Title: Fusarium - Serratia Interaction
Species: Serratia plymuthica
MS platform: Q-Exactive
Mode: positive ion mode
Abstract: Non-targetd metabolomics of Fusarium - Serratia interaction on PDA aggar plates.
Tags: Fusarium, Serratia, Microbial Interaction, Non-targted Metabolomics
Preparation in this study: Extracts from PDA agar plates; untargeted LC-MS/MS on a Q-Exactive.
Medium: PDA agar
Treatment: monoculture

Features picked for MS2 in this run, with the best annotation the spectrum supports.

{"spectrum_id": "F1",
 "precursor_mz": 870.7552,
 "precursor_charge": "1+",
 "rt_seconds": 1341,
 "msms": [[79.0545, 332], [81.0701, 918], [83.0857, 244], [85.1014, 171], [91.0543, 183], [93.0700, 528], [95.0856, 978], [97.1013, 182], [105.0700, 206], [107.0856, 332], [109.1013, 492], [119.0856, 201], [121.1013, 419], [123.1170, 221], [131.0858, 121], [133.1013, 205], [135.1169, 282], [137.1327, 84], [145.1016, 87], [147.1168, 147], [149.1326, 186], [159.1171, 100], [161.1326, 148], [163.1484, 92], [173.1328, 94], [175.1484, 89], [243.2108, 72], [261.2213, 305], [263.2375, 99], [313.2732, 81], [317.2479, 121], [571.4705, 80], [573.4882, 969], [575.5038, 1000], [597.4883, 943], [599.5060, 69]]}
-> Level 3: TG 52:5 | C55H96O6 | [M+NH4]+.
Peak assignments: 79.0545: C6H7+; 81.0701: C6H9+; 83.0857: C6H11+; 85.1014: C6H13+; 91.0543: C7H7+; 93.0700: C7H9+; 95.0856: C7H11+; 97.1013: C7H13+; 105.0700: C8H9+; 107.0856: C8H11+; 109.1013: C8H13+; 119.0856: C9H11+; 121.1013: C9H13+; 123.1170: C9H15+; 131.0858: C10H11+; 133.1013: C10H13+; 135.1169: C10H15+; 137.1327: C10H17+; 145.1016: C11H13+; 147.1168: C11H15+; 149.1326: C11H17+; 159.1171: C12H15+; 161.1326: C12H17+; 163.1484: C12H19+; 173.1328: C13H17+; 175.1484: C13H19+; 243.2108: C18H27+; 261.2213: C18H29O+; 263.2375: C18H31O+; 313.2732: C19H37O3+; 317.2479: C21H33O2+; 571.4705: C37H63O4+; 573.4882: C37H65O4+; 575.5038: C37H67O4+; 597.4883: C39H65O4+; 599.5060: C39H67O4+

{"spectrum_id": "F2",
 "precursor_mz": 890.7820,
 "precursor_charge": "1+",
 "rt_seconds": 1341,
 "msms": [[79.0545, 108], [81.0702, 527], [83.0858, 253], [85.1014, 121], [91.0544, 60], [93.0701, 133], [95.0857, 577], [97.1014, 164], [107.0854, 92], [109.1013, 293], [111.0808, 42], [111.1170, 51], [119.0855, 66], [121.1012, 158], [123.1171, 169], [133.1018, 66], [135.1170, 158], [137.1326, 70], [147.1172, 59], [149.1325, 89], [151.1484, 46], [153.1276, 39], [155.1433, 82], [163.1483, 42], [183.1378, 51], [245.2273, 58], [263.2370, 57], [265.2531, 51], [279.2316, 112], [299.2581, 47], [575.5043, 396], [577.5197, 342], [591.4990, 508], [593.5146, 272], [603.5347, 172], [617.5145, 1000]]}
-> Ion formula probably C55H104NO7+.
Peak assignments: 79.0545: C6H7+; 81.0702: C6H9+; 83.0858: C6H11+; 85.1014: C6H13+; 91.0544: C7H7+; 93.0701: C7H9+; 95.0857: C7H11+; 97.1014: C7H13+; 107.0854: C8H11+; 109.1013: C8H13+; 111.0808: C7H11O+; 111.1170: C8H15+; 119.0855: C9H11+; 121.1012: C9H13+; 123.1171: C9H15+; 133.1018: C10H13+; 135.1170: C10H15+; 137.1326: C10H17+; 147.1172: C11H15+; 149.1325: C11H17+; 151.1484: C11H19+; 155.1433: C10H19O+; 163.1483: C12H19+; 183.1378: C11H19O2+; 245.2273: C18H29+; 263.2370: C18H31O+; 265.2531: C18H33O+; 279.2316: C18H31O2+; 299.2581: C18H35O3+; 575.5043: C37H67O4+; 577.5197: C37H69O4+; 591.4990: C37H67O5+; 593.5146: C37H69O5+; 603.5347: C39H71O4+; 617.5145: C39H69O5+

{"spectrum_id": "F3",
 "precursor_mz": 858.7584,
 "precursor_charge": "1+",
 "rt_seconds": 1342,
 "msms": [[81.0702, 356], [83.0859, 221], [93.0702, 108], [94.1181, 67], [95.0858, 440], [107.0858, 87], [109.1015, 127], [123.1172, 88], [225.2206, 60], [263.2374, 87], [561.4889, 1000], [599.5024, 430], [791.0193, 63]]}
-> [M+NH4]+ of TG 51:4, C54H96O6 (rule-based lipid annotation). Only the total of carbons and double bonds is known.
Peak assignments: 81.0702: C6H9+; 83.0859: C6H11+; 93.0702: C7H9+; 95.0858: C7H11+; 107.0858: C8H11+; 109.1015: C8H13+; 123.1172: C9H15+; 225.2206: C15H29O+; 263.2374: C18H31O+; 561.4889: C36H65O4+; 599.5024: C39H67O4+

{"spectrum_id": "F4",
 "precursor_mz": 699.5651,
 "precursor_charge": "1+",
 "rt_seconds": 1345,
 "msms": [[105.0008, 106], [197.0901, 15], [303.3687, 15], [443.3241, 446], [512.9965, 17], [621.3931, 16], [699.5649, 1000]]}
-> No confident match or formula.

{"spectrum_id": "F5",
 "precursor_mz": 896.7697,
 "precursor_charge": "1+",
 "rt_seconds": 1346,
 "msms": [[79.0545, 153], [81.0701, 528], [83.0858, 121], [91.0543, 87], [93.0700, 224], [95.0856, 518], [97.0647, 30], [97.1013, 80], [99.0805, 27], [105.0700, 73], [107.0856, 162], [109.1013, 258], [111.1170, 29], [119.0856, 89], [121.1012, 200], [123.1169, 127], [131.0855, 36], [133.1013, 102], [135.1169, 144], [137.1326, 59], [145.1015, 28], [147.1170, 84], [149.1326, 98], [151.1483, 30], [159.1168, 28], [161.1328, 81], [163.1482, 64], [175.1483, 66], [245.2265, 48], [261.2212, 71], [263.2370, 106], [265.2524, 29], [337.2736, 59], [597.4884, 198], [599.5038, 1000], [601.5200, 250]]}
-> triacylglycerol; TG 54:6; C57H98O6; [M+NH4]+.
Peak assignments: 79.0545: C6H7+; 81.0701: C6H9+; 83.0858: C6H11+; 91.0543: C7H7+; 93.0700: C7H9+; 95.0856: C7H11+; 97.1013: C7H13+; 105.0700: C8H9+; 107.0856: C8H11+; 109.1013: C8H13+; 119.0856: C9H11+; 121.1012: C9H13+; 123.1169: C9H15+; 133.1013: C10H13+; 135.1169: C10H15+; 137.1326: C10H17+; 147.1170: C11H15+; 149.1326: C11H17+; 161.1328: C12H17+; 163.1482: C12H19+; 175.1483: C13H19+; 245.2265: C18H29+; 261.2212: C18H29O+; 263.2370: C18H31O+; 337.2736: C21H37O3+; 597.4884: C39H65O4+; 599.5038: C39H67O4+; 601.5200: C39H69O4+

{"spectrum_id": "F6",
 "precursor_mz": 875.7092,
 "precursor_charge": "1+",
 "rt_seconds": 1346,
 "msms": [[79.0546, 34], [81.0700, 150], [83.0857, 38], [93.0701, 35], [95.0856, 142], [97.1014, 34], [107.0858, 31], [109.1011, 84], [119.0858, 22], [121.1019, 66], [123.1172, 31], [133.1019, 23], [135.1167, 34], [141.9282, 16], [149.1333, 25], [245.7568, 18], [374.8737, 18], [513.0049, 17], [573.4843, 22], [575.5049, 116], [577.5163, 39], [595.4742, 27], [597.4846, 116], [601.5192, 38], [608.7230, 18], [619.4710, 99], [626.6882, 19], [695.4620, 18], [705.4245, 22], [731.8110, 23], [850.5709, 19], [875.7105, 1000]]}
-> Likely formula C55H96O6 ([M+Na]+, ion C55H96NaO6+).
Peak assignments: 79.0546: C6H7+; 81.0700: C6H9+; 83.0857: C6H11+; 93.0701: C7H9+; 95.0856: C7H11+; 97.1014: C7H13+; 107.0858: C8H11+; 109.1011: C8H13+; 119.0858: C9H11+; 121.1019: C9H13+; 123.1172: C9H15+; 133.1019: C10H13+; 135.1167: C10H15+; 149.1333: C11H17+; 573.4843: C35H66NaO4+; 595.4742: C39H63O4+; 597.4846: C37H66NaO4+; 619.4710: C39H64NaO4+; 875.7105: precursor

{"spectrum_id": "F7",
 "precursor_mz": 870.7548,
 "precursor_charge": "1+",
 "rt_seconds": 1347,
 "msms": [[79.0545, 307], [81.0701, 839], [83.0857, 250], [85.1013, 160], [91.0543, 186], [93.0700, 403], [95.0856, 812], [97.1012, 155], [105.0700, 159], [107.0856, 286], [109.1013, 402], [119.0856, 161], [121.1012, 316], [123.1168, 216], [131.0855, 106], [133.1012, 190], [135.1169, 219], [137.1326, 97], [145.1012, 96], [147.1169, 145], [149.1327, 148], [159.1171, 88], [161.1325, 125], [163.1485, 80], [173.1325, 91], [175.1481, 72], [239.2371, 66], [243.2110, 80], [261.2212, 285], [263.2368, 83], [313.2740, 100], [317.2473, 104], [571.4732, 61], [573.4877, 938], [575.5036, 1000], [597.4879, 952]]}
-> [M+NH4]+ of TG 52:5, C55H96O6 (rule-based lipid annotation).
Peak assignments: 79.0545: C6H7+; 81.0701: C6H9+; 83.0857: C6H11+; 85.1013: C6H13+; 91.0543: C7H7+; 93.0700: C7H9+; 95.0856: C7H11+; 97.1012: C7H13+; 105.0700: C8H9+; 107.0856: C8H11+; 109.1013: C8H13+; 119.0856: C9H11+; 121.1012: C9H13+; 123.1168: C9H15+; 131.0855: C10H11+; 133.1012: C10H13+; 135.1169: C10H15+; 137.1326: C10H17+; 145.1012: C11H13+; 147.1169: C11H15+; 149.1327: C11H17+; 159.1171: C12H15+; 161.1325: C12H17+; 163.1485: C12H19+; 173.1325: C13H17+; 175.1481: C13H19+; 239.2371: C16H31O+; 243.2110: C18H27+; 261.2212: C18H29O+; 263.2368: C18H31O+; 313.2740: C19H37O3+; 317.2473: C21H33O2+; 571.4732: C37H63O4+; 573.4877: C37H65O4+; 575.5036: C37H67O4+; 597.4879: C39H65O4+

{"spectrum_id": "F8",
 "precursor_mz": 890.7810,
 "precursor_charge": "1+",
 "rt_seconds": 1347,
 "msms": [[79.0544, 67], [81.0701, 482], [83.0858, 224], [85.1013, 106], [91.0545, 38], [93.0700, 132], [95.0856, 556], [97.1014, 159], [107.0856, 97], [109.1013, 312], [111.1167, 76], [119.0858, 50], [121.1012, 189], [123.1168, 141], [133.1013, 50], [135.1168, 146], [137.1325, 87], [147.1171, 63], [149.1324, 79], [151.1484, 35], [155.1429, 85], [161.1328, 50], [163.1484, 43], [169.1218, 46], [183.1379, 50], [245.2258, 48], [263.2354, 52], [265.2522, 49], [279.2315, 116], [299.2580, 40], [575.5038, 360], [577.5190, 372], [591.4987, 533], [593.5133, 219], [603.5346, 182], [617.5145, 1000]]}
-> Ion formula probably C55H104NO7+.
Peak assignments: 79.0544: C6H7+; 81.0701: C6H9+; 83.0858: C6H11+; 85.1013: C6H13+; 93.0700: C7H9+; 95.0856: C7H11+; 97.1014: C7H13+; 107.0856: C8H11+; 109.1013: C8H13+; 111.1167: C8H15+; 119.0858: C9H11+; 121.1012: C9H13+; 123.1168: C9H15+; 133.1013: C10H13+; 135.1168: C10H15+; 137.1325: C10H17+; 147.1171: C11H15+; 149.1324: C11H17+; 155.1429: C10H19O+; 161.1328: C12H17+; 163.1484: C12H19+; 169.1218: C10H17O2+; 183.1379: C11H19O2+; 245.2258: C18H29+; 265.2522: C18H33O+; 279.2315: C18H31O2+; 575.5038: C37H67O4+; 577.5190: C37H69O4+; 591.4987: C37H67O5+; 593.5133: C37H69O5+; 603.5346: C39H71O4+; 617.5145: C39H69O5+
